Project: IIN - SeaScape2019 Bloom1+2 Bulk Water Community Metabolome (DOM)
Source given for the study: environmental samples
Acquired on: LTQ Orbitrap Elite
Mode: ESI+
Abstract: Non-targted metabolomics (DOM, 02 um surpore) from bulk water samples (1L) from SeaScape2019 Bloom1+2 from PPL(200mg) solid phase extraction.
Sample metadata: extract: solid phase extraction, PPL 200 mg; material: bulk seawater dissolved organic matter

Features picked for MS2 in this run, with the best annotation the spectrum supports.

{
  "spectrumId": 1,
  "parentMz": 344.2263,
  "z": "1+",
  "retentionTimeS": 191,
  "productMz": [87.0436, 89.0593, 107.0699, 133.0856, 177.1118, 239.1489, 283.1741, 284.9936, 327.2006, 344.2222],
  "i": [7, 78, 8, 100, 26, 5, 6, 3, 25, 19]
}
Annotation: C14H30O8, seen as [M+NH4]+; assigned to heptaethylene glycol, OCCOCCOCCOCCOCCOCCOCCO. Class: Organooxygen compounds. Estimated probability 0.95.
Annotated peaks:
  m/z 87.0436 C4H7O2+
  m/z 89.0593 C4H9O2+ (*CCOCCO)
  m/z 107.0699 C4H11O3+ (*OCCOCCO)
  m/z 133.0856 C6H13O3+ (*CCOCCOCCO)
  m/z 177.1118 C8H17O4+ (*CCOCCOCCOCCO)
  m/z 239.1489 C10H23O6+ (*OCCOCCOCCOCCOCCO)
  m/z 283.1741 C12H27O7+ (*OCCOCCOCCOCCOCCOCCO)
  m/z 327.2006 C14H31O8+ (loss of NH3)
Chance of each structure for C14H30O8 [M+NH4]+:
  0.95 heptaethylene glycol, OCCOCCOCCOCCOCCOCCOCCO
  0.05 something else

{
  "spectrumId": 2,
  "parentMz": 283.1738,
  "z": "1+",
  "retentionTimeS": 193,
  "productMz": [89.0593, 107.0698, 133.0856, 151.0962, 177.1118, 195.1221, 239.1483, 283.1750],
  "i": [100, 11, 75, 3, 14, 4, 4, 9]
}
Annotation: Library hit: Hexaethylene glycol; C12H26O7; [M+H]+; OCCOCCOCCOCCOCCOCCO. Belongs to Organic oxygen compounds / Organooxygen compounds.
Annotated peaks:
  m/z 89.0593 C4H9O2+ (*CCOCCO)
  m/z 133.0856 C6H13O3+ (*CCOCCOCCO)
  m/z 151.0962 C6H15O4+ (*OCCOCCOCCO)
  m/z 177.1118 C8H17O4+ (*CCOCCOCCOCCO)
  m/z 195.1221 C8H19O5+ (*OCCOCCOCCOCCO)
  m/z 239.1483 C10H23O6+ (loss of C2H4O)
  m/z 283.1750 precursor

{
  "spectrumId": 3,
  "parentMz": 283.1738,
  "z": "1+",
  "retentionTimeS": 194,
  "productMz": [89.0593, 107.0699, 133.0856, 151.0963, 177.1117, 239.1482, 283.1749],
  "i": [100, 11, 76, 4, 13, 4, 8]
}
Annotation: C12H26O7, seen as [M+H]+. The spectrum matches Hexaethylene glycol, OCCOCCOCCOCCOCCOCCO (MSI level 2). Compound class: Organic oxygen compounds / Organooxygen compounds.
Annotated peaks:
  m/z 89.0593 C4H9O2+ (*CCOCCO)
  m/z 133.0856 C6H13O3+ (*CCOCCOCCO)
  m/z 151.0963 C6H15O4+ (*OCCOCCOCCO)
  m/z 177.1117 C8H17O4+ (*CCOCCOCCOCCO)
  m/z 239.1482 C10H23O6+ (loss of C2H4O)
  m/z 283.1749 precursor

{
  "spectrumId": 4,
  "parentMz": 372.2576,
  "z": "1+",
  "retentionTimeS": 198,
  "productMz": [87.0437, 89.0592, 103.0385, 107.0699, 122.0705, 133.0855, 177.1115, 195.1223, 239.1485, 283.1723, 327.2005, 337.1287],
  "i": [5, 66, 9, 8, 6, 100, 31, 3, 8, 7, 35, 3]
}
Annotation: Ion C16H38NO8+, likely [M+NH4]+ of C16H34O8; structure open. Class: Organooxygen compounds. Estimated probability 0.94.
Annotated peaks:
  m/z 87.0437 C4H7O2+
  m/z 89.0592 C4H9O2+
  m/z 103.0385 C4H7O3+
  m/z 107.0699 C4H11O3+
  m/z 133.0855 C6H13O3+
  m/z 177.1115 C8H17O4+
  m/z 239.1485 C10H23O6+
  m/z 327.2005 C14H31O8+ (loss of C2H7N)
Chance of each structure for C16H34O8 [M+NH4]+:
  0.20 CCOCCOCCOCCOCCOCCOCCOCCO
  0.80 something else

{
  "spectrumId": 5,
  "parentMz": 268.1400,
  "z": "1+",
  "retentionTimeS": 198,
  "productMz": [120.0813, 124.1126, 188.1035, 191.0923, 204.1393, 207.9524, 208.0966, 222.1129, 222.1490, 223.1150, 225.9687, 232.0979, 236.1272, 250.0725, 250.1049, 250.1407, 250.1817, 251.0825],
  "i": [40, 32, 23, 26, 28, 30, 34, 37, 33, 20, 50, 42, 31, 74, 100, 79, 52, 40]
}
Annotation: No annotation.

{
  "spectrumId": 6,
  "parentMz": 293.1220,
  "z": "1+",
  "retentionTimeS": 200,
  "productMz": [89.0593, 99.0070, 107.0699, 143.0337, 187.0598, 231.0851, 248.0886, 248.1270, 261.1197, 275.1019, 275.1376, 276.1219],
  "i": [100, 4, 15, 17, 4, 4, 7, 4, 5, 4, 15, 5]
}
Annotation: Ion C12H21O8+, likely [M+H]+ of C12H20O8; structure open. Estimated probability 0.96.
Annotated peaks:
  m/z 89.0593 C4H9O2+
  m/z 107.0699 C4H11O3+
  m/z 143.0337 C6H7O4+
  m/z 187.0598 C8H11O5+
  m/z 231.0851 C10H15O6+ (loss of C2H6O2)
Chance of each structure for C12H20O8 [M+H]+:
  0.49 bis[2-(2-hydroxyethoxy)ethyl] (Z)-but-2-enedioate, O=C(C=CC(=O)OCCOCCO)OCCOCCO
  0.04 bis(4,4-dihydroxybutyl) (Z)-but-2-enedioate, O=C(C=CC(=O)OCCCC(O)O)OCCCC(O)O
  0.47 something else

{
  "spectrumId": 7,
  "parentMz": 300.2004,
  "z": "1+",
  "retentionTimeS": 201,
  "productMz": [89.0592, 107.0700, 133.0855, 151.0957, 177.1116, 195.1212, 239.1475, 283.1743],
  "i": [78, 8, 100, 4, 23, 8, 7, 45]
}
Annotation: C12H26O7, seen as [M+NH4]+; assigned to Hexaethylene glycol, OCCOCCOCCOCCOCCOCCO. Class: Organooxygen compounds. Estimated probability 0.94.
Annotated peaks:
  m/z 89.0592 C4H9O2+ (*CCOCCO)
  m/z 107.0700 C4H11O3+ (*OCCOCCO)
  m/z 133.0855 C6H13O3+ (*CCOCCOCCO)
  m/z 151.0957 C6H15O4+ (*OCCOCCOCCO)
  m/z 195.1212 C8H19O5+ (*OCCOCCOCCOCCO)
  m/z 239.1475 C10H23O6+ (*OCCOCCOCCOCCOCCO)
  m/z 283.1743 C12H27O7+ (loss of NH3)
Chance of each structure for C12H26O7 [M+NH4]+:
  0.94 Hexaethylene glycol, OCCOCCOCCOCCOCCOCCO
  0.06 something else

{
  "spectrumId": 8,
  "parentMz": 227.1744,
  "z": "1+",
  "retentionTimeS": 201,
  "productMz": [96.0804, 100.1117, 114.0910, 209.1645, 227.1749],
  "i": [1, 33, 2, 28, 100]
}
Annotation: Ion formula C12H23N2O2+; adduct and structure open. Estimated probability 1.00.
Annotated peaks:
  m/z 100.1117 C6H14N+
  m/z 114.0910 C6H12NO+
  m/z 209.1645 C12H21N2O+ (loss of H2O)
  m/z 227.1749 precursor

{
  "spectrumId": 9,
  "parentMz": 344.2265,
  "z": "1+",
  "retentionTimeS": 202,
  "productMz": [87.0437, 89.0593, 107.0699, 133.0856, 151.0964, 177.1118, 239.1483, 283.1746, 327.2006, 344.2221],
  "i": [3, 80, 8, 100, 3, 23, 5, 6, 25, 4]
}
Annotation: C14H30O8, seen as [M+NH4]+; assigned to heptaethylene glycol, OCCOCCOCCOCCOCCOCCOCCO. Class: Organooxygen compounds. Estimated probability 0.96.
Annotated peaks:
  m/z 89.0593 C4H9O2+ (*CCOCCO)
  m/z 107.0699 C4H11O3+ (*OCCOCCO)
  m/z 133.0856 C6H13O3+ (*CCOCCOCCO)
  m/z 177.1118 C8H17O4+ (*CCOCCOCCOCCO)
  m/z 239.1483 C10H23O6+ (*OCCOCCOCCOCCOCCO)
  m/z 283.1746 C12H27O7+ (*OCCOCCOCCOCCOCCOCCO)
  m/z 327.2006 C14H31O8+ (loss of NH3)
Chance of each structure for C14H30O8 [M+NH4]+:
  0.96 heptaethylene glycol, OCCOCCOCCOCCOCCOCCOCCO
  0.04 something else

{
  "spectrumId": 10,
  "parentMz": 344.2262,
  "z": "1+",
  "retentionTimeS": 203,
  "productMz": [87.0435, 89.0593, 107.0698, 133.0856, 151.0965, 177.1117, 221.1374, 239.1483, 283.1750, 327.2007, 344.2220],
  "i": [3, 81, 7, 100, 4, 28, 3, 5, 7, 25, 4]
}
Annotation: C14H30O8, seen as [M+NH4]+; assigned to heptaethylene glycol, OCCOCCOCCOCCOCCOCCOCCO. Class: Organooxygen compounds. Estimated probability 0.96.
Annotated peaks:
  m/z 89.0593 C4H9O2+ (*CCOCCO)
  m/z 107.0698 C4H11O3+ (*OCCOCCO)
  m/z 133.0856 C6H13O3+ (*CCOCCOCCO)
  m/z 177.1117 C8H17O4+ (*CCOCCOCCOCCO)
  m/z 239.1483 C10H23O6+ (*OCCOCCOCCOCCOCCO)
  m/z 283.1750 C12H27O7+ (*OCCOCCOCCOCCOCCOCCO)
  m/z 327.2007 C14H31O8+ (loss of NH3)
Chance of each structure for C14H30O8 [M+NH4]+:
  0.96 heptaethylene glycol, OCCOCCOCCOCCOCCOCCOCCO
  0.04 something else

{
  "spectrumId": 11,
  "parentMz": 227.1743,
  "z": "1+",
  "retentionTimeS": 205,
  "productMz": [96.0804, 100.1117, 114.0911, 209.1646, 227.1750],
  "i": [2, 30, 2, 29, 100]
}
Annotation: Ion formula C12H23N2O2+; adduct and structure open. Estimated probability 1.00.
Annotated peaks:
  m/z 96.0804 C6H10N+
  m/z 100.1117 C6H14N+
  m/z 114.0911 C6H12NO+
  m/z 209.1646 C12H21N2O+ (loss of H2O)
  m/z 227.1750 precursor

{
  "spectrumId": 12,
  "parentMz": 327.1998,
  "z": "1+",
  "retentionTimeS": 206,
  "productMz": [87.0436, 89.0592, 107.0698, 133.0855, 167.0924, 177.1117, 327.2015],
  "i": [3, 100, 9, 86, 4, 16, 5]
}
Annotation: Ion formula C14H31O8+; adduct and structure open. Class: Organooxygen compounds. Estimated probability 1.00.
Annotated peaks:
  m/z 89.0592 C4H9O2+
  m/z 107.0698 C4H11O3+
  m/z 133.0855 C6H13O3+
  m/z 177.1117 C8H17O4+
  m/z 327.2015 precursor

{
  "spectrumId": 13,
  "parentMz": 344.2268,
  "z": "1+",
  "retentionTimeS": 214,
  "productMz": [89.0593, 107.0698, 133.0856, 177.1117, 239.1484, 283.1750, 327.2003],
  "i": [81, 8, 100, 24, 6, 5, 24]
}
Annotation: C14H30O8, seen as [M+NH4]+; assigned to heptaethylene glycol, OCCOCCOCCOCCOCCOCCOCCO. Class: Organooxygen compounds. Estimated probability 0.96.
Annotated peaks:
  m/z 89.0593 C4H9O2+ (*CCOCCO)
  m/z 107.0698 C4H11O3+ (*OCCOCCO)
  m/z 133.0856 C6H13O3+ (*CCOCCOCCO)
  m/z 177.1117 C8H17O4+ (*CCOCCOCCOCCO)
  m/z 239.1484 C10H23O6+ (*OCCOCCOCCOCCOCCO)
  m/z 283.1750 C12H27O7+ (*OCCOCCOCCOCCOCCOCCO)
  m/z 327.2003 C14H31O8+ (loss of NH3)
Chance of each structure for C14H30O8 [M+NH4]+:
  0.96 heptaethylene glycol, OCCOCCOCCOCCOCCOCCOCCO
  0.04 something else

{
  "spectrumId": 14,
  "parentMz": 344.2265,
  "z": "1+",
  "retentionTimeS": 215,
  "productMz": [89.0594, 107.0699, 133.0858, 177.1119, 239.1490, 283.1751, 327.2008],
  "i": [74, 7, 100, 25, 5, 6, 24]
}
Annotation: C14H30O8, seen as [M+NH4]+; assigned to heptaethylene glycol, OCCOCCOCCOCCOCCOCCOCCO. Estimated probability 0.96.
Annotated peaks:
  m/z 89.0594 C4H9O2+ (*CCOCCO)
  m/z 107.0699 C4H11O3+ (*OCCOCCO)
  m/z 133.0858 C6H13O3+ (*CCOCCOCCO)
  m/z 177.1119 C8H17O4+ (*CCOCCOCCOCCO)
  m/z 239.1490 C10H23O6+ (*OCCOCCOCCOCCOCCO)
  m/z 283.1751 C12H27O7+ (*OCCOCCOCCOCCOCCOCCO)
  m/z 327.2008 C14H31O8+ (loss of NH3)
Chance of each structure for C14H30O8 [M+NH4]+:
  0.96 heptaethylene glycol, OCCOCCOCCOCCOCCOCCOCCO
  0.04 something else

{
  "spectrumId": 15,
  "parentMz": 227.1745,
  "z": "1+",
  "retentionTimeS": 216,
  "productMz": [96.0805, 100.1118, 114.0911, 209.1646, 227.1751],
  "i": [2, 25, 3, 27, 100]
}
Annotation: Ion formula C12H23N2O2+; adduct and structure open. Estimated probability 1.00.
Annotated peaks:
  m/z 96.0805 C6H10N+
  m/z 100.1118 C6H14N+
  m/z 114.0911 C6H12NO+
  m/z 209.1646 C12H21N2O+ (loss of H2O)
  m/z 227.1751 precursor

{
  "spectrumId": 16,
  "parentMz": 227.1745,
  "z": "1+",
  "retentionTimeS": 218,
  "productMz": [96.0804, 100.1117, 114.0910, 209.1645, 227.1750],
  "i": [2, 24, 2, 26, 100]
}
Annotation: Ion formula C12H23N2O2+; adduct and structure open. Estimated probability 1.00.
Annotated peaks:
  m/z 96.0804 C6H10N+
  m/z 100.1117 C6H14N+
  m/z 114.0910 C6H12NO+
  m/z 209.1645 C12H21N2O+ (loss of H2O)
  m/z 227.1750 precursor

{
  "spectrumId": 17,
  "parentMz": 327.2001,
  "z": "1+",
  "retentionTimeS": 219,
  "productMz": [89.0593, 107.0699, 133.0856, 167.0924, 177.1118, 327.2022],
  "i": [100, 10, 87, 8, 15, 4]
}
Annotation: Ion formula C14H31O8+; adduct and structure open. Estimated probability 1.00.
Annotated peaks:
  m/z 89.0593 C4H9O2+
  m/z 107.0699 C4H11O3+
  m/z 133.0856 C6H13O3+
  m/z 177.1118 C8H17O4+
  m/z 327.2022 precursor

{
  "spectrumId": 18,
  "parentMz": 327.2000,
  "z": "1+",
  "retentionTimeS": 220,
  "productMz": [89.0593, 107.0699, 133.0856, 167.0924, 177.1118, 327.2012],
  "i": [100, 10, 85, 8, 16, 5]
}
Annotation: Ion formula C14H31O8+; adduct and structure open. Class: Organooxygen compounds. Estimated probability 1.00.
Annotated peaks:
  m/z 89.0593 C4H9O2+
  m/z 107.0699 C4H11O3+
  m/z 133.0856 C6H13O3+
  m/z 177.1118 C8H17O4+
  m/z 327.2012 precursor

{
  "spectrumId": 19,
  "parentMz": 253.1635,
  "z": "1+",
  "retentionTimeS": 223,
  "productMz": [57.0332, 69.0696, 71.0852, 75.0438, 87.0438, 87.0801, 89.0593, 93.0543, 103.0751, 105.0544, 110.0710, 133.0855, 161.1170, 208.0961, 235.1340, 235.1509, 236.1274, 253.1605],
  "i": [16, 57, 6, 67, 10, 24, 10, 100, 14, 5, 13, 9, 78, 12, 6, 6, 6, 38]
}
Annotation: Ion C11H25O6+, likely [M+H]+ of C11H24O6; structure open. Estimated probability 0.99.
Annotated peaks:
  m/z 57.0332 C3H5O+
  m/z 69.0696 C5H9+
  m/z 71.0852 C5H11+
  m/z 75.0438 C3H7O2+
  m/z 87.0438 C4H7O2+
  m/z 87.0801 C5H11O+
  m/z 89.0593 C4H9O2+
  m/z 93.0543 C3H9O3+
  m/z 103.0751 C5H11O2+
  m/z 105.0544 C4H9O3+
  m/z 133.0855 C6H13O3+
  m/z 161.1170 C8H17O3+ (loss of C3H8O3)

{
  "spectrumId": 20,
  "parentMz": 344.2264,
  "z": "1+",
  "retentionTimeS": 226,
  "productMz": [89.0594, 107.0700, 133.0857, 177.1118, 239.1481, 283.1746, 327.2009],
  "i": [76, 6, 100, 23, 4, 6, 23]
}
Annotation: C14H30O8, seen as [M+NH4]+; assigned to heptaethylene glycol, OCCOCCOCCOCCOCCOCCOCCO. Class: Organooxygen compounds. Estimated probability 0.96.
Annotated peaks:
  m/z 89.0594 C4H9O2+ (*CCOCCO)
  m/z 107.0700 C4H11O3+ (*OCCOCCO)
  m/z 133.0857 C6H13O3+ (*CCOCCOCCO)
  m/z 177.1118 C8H17O4+ (*CCOCCOCCOCCO)
  m/z 239.1481 C10H23O6+ (*OCCOCCOCCOCCOCCO)
  m/z 283.1746 C12H27O7+ (*OCCOCCOCCOCCOCCOCCO)
  m/z 327.2009 C14H31O8+ (loss of NH3)
Chance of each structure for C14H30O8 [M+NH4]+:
  0.96 heptaethylene glycol, OCCOCCOCCOCCOCCOCCOCCO
  0.04 something else

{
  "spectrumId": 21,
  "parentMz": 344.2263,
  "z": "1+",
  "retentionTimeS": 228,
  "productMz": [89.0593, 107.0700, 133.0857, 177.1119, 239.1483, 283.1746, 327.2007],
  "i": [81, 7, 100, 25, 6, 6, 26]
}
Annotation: C14H30O8, seen as [M+NH4]+; assigned to heptaethylene glycol, OCCOCCOCCOCCOCCOCCOCCO. Class: Organooxygen compounds. Estimated probability 0.96.
Annotated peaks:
  m/z 89.0593 C4H9O2+ (*CCOCCO)
  m/z 107.0700 C4H11O3+ (*OCCOCCO)
  m/z 133.0857 C6H13O3+ (*CCOCCOCCO)
  m/z 177.1119 C8H17O4+ (*CCOCCOCCOCCO)
  m/z 239.1483 C10H23O6+ (*OCCOCCOCCOCCOCCO)
  m/z 283.1746 C12H27O7+ (*OCCOCCOCCOCCOCCOCCO)
  m/z 327.2007 C14H31O8+ (loss of NH3)
Chance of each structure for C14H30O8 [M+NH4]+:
  0.96 heptaethylene glycol, OCCOCCOCCOCCOCCOCCOCCO
  0.04 something else

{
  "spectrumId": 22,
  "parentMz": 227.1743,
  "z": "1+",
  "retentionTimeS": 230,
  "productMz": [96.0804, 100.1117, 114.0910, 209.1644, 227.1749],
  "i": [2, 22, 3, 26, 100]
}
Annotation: Ion C12H23N2O2+, likely [M+H]+ of C12H22N2O2; structure open. Estimated probability 0.93.
Annotated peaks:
  m/z 96.0804 C6H10N+
  m/z 100.1117 C6H14N+
  m/z 114.0910 C6H12NO+
  m/z 209.1644 C12H21N2O+ (loss of H2O)
  m/z 227.1749 precursor
Chance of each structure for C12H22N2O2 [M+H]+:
  0.25 1,8-diazacyclotetradeca-7,14-diene-7,14-diol, OC1=NCCCCCC(O)=NCCCCC1
  0.11 1,8-diazacyclotetradecane-2,7-dione, O=C1CCCCC(=O)NCCCCCCN1
  0.06 6-(3,4,5,6-tetrahydro-2H-azepin-7-ylamino)hexanoic acid, O=C(O)CCCCCNC1=NCCCCC1
  0.58 something else

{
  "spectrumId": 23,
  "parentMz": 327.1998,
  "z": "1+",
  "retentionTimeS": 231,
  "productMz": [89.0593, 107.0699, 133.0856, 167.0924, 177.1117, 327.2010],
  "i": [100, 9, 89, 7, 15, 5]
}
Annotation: Ion formula C14H31O8+; adduct and structure open. Estimated probability 1.00.
Annotated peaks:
  m/z 89.0593 C4H9O2+
  m/z 107.0699 C4H11O3+
  m/z 133.0856 C6H13O3+
  m/z 177.1117 C8H17O4+
  m/z 327.2010 precursor

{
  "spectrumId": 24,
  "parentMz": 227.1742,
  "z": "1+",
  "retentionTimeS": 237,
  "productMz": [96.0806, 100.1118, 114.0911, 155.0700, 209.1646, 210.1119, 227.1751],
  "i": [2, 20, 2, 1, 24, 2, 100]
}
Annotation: Ion formula C12H23N2O2+; adduct and structure open. Estimated probability 0.99.
Annotated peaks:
  m/z 96.0806 C6H10N+
  m/z 100.1118 C6H14N+
  m/z 114.0911 C6H12NO+
  m/z 209.1646 C12H21N2O+ (loss of H2O)
  m/z 227.1751 precursor

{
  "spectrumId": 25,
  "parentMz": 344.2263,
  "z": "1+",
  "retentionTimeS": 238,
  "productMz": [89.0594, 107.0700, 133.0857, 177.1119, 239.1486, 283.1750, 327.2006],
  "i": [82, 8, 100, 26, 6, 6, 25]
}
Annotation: C14H30O8, seen as [M+NH4]+; assigned to heptaethylene glycol, OCCOCCOCCOCCOCCOCCOCCO. Estimated probability 0.96.
Annotated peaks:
  m/z 89.0594 C4H9O2+ (*CCOCCO)
  m/z 107.0700 C4H11O3+ (*OCCOCCO)
  m/z 133.0857 C6H13O3+ (*CCOCCOCCO)
  m/z 177.1119 C8H17O4+ (*CCOCCOCCOCCO)
  m/z 239.1486 C10H23O6+ (*OCCOCCOCCOCCOCCO)
  m/z 283.1750 C12H27O7+ (*OCCOCCOCCOCCOCCOCCO)
  m/z 327.2006 C14H31O8+ (loss of NH3)
Chance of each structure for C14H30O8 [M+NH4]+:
  0.96 heptaethylene glycol, OCCOCCOCCOCCOCCOCCOCCO
  0.04 something else

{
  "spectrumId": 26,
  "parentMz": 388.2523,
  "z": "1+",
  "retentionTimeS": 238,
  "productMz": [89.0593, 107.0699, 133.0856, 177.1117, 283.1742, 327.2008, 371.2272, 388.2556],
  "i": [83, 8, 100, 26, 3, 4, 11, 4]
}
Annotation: C16H34O9, seen as [M+NH4]+; assigned to Octaethylene glycol, OCCOCCOCCOCCOCCOCCOCCOCCO. Estimated probability 0.90.
Annotated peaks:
  m/z 89.0593 C4H9O2+ (*CCOCCO)
  m/z 107.0699 C4H11O3+ (*OCCOCCO)
  m/z 133.0856 C6H13O3+ (*CCOCCOCCO)
  m/z 177.1117 C8H17O4+ (*CCOCCOCCOCCO)
  m/z 371.2272 C16H35O9+ (loss of NH3)
  m/z 388.2556 precursor
Chance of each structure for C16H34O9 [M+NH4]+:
  0.90 Octaethylene glycol, OCCOCCOCCOCCOCCOCCOCCOCCO
  0.10 something else

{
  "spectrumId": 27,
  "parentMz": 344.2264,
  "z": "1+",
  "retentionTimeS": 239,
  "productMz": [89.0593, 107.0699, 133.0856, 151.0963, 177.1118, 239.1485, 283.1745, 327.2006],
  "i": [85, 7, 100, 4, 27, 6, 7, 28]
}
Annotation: C14H30O8, seen as [M+NH4]+; assigned to heptaethylene glycol, OCCOCCOCCOCCOCCOCCOCCO. Class: Organooxygen compounds. Estimated probability 0.96.
Annotated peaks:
  m/z 89.0593 C4H9O2+ (*CCOCCO)
  m/z 107.0699 C4H11O3+ (*OCCOCCO)
  m/z 133.0856 C6H13O3+ (*CCOCCOCCO)
  m/z 177.1118 C8H17O4+ (*CCOCCOCCOCCO)
  m/z 239.1485 C10H23O6+ (*OCCOCCOCCOCCOCCO)
  m/z 283.1745 C12H27O7+ (*OCCOCCOCCOCCOCCOCCO)
  m/z 327.2006 C14H31O8+ (loss of NH3)
Chance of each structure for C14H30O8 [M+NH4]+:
  0.96 heptaethylene glycol, OCCOCCOCCOCCOCCOCCOCCO
  0.04 something else

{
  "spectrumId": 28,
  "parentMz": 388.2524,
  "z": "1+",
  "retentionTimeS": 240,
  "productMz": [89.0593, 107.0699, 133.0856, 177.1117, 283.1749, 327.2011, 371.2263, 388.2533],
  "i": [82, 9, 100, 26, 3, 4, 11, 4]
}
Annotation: C16H34O9, seen as [M+NH4]+; assigned to Octaethylene glycol, OCCOCCOCCOCCOCCOCCOCCOCCO. Estimated probability 0.90.
Annotated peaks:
  m/z 89.0593 C4H9O2+ (*CCOCCO)
  m/z 107.0699 C4H11O3+ (*OCCOCCO)
  m/z 133.0856 C6H13O3+ (*CCOCCOCCO)
  m/z 177.1117 C8H17O4+ (*CCOCCOCCOCCO)
  m/z 371.2263 C16H35O9+ (loss of NH3)
  m/z 388.2533 precursor
Chance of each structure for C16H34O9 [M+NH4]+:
  0.90 Octaethylene glycol, OCCOCCOCCOCCOCCOCCOCCOCCO
  0.10 something else

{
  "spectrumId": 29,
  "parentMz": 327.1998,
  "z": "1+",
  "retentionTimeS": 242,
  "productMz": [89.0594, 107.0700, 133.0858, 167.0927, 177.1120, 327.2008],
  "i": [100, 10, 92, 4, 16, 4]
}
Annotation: Ion formula C14H31O8+; adduct and structure open. Estimated probability 1.00.
Annotated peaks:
  m/z 89.0594 C4H9O2+
  m/z 107.0700 C4H11O3+
  m/z 133.0858 C6H13O3+
  m/z 177.1120 C8H17O4+
  m/z 327.2008 precursor
